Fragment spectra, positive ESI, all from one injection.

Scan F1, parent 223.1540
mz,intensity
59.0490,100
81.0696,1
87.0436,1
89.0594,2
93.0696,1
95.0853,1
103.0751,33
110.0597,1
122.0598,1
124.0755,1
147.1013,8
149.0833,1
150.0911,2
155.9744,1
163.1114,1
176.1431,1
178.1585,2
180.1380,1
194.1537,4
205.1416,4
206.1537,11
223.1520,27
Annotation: Ion C10H23O5+, likely [M+H]+ of C10H22O5; structure open. RT 3.3 min.
Structure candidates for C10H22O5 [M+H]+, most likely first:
Tetraglyme, COCCOCCOCCOCCOC, p=19%
1-[2-[2-(2-methoxyethoxy)ethoxy]ethoxy]propan-2-ol, COCCOCCOCCOCC(C)O, p=8%
not listed, p=73%
Peak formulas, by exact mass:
59.0490 C3H7O+
103.0751 C5H11O2+
147.1013 C7H15O3+
223.1520 precursor

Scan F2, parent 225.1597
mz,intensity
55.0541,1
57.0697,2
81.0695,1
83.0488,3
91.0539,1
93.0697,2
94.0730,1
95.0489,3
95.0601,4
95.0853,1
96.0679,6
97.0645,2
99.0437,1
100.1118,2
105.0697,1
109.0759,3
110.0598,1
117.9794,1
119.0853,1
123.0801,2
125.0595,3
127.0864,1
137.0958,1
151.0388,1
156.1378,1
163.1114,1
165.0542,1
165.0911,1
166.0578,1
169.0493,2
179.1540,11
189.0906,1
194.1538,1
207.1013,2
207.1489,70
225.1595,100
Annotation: Ion C12H21N2O2+, likely [M+H]+ of C12H20N2O2; structure open. RT 3.2 min.
Structure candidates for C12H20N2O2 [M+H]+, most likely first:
8-(1-methylimidazol-2-yl)octanoic acid, Cn1ccnc1CCCCCCCC(=O)O, p=34%
9-(1H-imidazol-2-yl)nonanoic acid, O=C(O)CCCCCCCCc1ncc[nH]1, p=4%
not listed, p=62%
Peak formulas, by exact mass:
95.0601 C5H7N2+
125.0595 C7H9O2+
179.1540 C11H19N2+
207.1489 C12H19N2O+
225.1595 precursor

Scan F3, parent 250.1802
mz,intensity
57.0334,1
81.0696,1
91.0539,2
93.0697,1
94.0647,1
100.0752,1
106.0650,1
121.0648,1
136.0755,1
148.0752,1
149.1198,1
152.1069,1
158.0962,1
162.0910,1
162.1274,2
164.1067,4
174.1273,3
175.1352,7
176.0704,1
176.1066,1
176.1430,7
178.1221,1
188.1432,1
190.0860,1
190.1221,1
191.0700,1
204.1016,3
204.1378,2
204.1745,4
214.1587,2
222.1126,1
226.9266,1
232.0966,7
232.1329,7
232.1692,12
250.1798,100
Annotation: Ion formula C15H24NO2+; adduct and structure open. RT 3.3 min.
Peak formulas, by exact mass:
57.0334 C3H5O+
81.0696 C6H9+
91.0539 C7H7+
93.0697 C7H9+
94.0647 C6H8N+
100.0752 C5H10NO+
106.0650 C7H8N+
121.0648 C8H9O+
136.0755 C8H10NO+
148.0752 C9H10NO+
149.1198 C10H15N+•
152.1069 C9H14NO+
162.0910 C10H12NO+
162.1274 C11H16N+
164.1067 C10H14NO+
174.1273 C12H16N+
175.1352 C12H17N+•
176.1066 C11H14NO+
176.1430 C12H18N+
178.1221 C11H16NO+
188.1432 C13H18N+
190.1221 C12H16NO+
204.1378 C13H18NO+
204.1745 C14H22N+
214.1587 C15H20N+
232.1692 C15H22NO+
250.1798 precursor

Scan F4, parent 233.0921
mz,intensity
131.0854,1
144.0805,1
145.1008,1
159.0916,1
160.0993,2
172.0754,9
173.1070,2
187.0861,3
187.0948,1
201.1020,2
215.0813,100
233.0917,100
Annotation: Ion C12H13N2O3+, likely [M+H]+ of C12H12N2O3; structure open. RT 3.2 min.
Structure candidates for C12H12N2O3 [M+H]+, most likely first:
nalidixic acid, CCn1cc(C(=O)O)c(=O)c2ccc(C)nc21, p=25%
COc1ccc2nc3n(c(=O)c2c1)CCC3O, p=7%
not listed, p=68%
Peak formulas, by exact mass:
172.0754 C11H10NO+
215.0813 C12H11N2O2+
233.0917 precursor

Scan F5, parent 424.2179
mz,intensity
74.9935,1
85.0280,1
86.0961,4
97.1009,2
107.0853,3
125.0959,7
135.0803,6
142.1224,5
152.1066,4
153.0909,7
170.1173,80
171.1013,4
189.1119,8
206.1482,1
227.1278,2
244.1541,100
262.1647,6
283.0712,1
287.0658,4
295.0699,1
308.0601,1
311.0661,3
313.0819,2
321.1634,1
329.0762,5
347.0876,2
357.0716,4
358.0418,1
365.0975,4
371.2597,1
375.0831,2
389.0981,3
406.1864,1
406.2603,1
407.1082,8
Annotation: Ion C18H34NO10+, likely [M+H]+ of C18H33NO10; structure open. RT 3.2 min.
Peak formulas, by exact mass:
125.0959 C8H13O+
135.0803 C9H11O+
142.1224 C8H16NO+
153.0909 C9H13O2+
170.1173 C9H16NO2+
189.1119 C9H17O4+
244.1541 C12H22NO4+
262.1647 C12H24NO5+

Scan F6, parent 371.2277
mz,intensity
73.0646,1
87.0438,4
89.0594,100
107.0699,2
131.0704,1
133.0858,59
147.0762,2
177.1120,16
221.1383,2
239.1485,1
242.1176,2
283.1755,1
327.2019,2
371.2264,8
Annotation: [M+H]+ of C16H34O9: Octaethylene glycol, OCCOCCOCCOCCOCCOCCOCCOCCO. Class: Organooxygen compounds. RT 3.3 min.
Structure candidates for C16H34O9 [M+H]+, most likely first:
Octaethylene glycol, OCCOCCOCCOCCOCCOCCOCCOCCO, p=92%
not listed, p=8%
Peak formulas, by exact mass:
87.0438 C4H7O2+
89.0594 C4H9O2+ (*CCOCCO)
133.0858 C6H13O3+ (*CCOCCOCCO)
177.1120 C8H17O4+ (*CCOCCOCCOCCO)
371.2264 precursor

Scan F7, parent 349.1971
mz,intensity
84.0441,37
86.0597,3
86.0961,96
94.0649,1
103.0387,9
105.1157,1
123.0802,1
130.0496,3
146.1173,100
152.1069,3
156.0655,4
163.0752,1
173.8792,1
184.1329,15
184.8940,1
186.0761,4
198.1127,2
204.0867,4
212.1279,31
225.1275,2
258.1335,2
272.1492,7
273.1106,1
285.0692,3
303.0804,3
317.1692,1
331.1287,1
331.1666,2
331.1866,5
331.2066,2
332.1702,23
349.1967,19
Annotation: Ion C15H29N2O7+, likely [M+H]+ of C15H28N2O7; structure open. RT 3.3 min.
Peak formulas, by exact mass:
84.0441 C4H6NO+
86.0961 C5H12N+
103.0387 C4H7O3+
146.1173 C7H16NO2+
184.1329 C10H18NO2+
186.0761 C8H12NO4+
204.0867 C8H14NO5+
212.1279 C11H18NO3+
272.1492 C13H22NO5+
332.1702 C15H26NO7+
349.1967 precursor

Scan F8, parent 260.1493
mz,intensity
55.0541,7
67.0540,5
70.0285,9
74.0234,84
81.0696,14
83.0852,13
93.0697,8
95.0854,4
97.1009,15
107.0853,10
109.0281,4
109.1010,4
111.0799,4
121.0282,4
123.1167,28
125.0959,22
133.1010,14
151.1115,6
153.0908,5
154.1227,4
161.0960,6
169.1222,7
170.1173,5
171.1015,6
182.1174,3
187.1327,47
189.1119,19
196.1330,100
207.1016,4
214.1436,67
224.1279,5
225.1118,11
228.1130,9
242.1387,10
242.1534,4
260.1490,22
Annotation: Ion C12H22NO5+, likely [M+H]+ of C12H21NO5; structure open. RT 3.1 min.
Peak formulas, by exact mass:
55.0541 C4H7+
67.0540 C5H7+
70.0285 C3H4NO+
74.0234 C2H4NO2+
81.0696 C6H9+
83.0852 C6H11+
93.0697 C7H9+
97.1009 C7H13+
107.0853 C8H11+
109.1010 C8H13+
111.0799 C7H11O+
121.0282 C7H5O2+
123.1167 C9H15+
125.0959 C8H13O+
133.1010 C10H13+
151.1115 C10H15O+
153.0908 C9H13O2+
161.0960 C11H13O+
169.1222 C10H17O2+
170.1173 C9H16NO2+
171.1015 C9H15O3+
187.1327 C10H19O3+
189.1119 C9H17O4+
196.1330 C11H18NO2+
214.1436 C11H20NO3+
224.1279 C12H18NO3+
225.1118 C12H17O4+
242.1387 C12H20NO4+
260.1490 precursor

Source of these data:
Acquired on: Orbitrap Fusion Lumos
This injection: method: positive mode, MS2, Orbitrap Fusion Lumos; material: algal extract
Project: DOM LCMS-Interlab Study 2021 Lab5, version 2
